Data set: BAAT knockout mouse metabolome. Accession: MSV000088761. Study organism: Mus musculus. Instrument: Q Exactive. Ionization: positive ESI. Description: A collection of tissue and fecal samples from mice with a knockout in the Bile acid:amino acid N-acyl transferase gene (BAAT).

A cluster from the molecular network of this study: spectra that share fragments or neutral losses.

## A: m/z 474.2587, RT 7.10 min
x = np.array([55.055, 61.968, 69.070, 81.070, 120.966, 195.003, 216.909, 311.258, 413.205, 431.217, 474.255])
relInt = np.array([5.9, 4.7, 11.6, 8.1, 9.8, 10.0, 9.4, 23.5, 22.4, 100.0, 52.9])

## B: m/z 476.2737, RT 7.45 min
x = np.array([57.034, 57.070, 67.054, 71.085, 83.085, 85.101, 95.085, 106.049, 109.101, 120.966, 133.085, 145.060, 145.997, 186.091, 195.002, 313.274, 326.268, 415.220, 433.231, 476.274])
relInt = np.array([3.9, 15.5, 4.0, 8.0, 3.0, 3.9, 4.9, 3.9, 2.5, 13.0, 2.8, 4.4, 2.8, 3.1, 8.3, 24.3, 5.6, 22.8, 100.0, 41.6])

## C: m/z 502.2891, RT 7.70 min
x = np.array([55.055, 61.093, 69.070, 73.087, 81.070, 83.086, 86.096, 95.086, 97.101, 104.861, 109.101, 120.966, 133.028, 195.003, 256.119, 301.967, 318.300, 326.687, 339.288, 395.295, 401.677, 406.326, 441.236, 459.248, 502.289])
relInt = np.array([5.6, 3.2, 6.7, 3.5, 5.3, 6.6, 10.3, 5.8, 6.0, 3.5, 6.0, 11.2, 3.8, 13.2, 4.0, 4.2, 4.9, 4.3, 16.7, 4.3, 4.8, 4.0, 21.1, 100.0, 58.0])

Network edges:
B vs A: delta m/z 2.015, +H2
C vs B: delta m/z 26.015, +C2H2

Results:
B: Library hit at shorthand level: LPE 16:0 | C21H44NO7P | [M+Na]+.
A: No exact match. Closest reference: LPE 16:0 ([M+Na]+ 476.2748), shifted by -2.0157 (-H2). Formula C21H42NO7P, [M+Na]+. Reads as two fewer hydrogens (one more ring or double bond). The link is tentative.
C: C23H46NNaO7P+; most likely C23H46NO7P as [M+Na]+. No structure assigned.
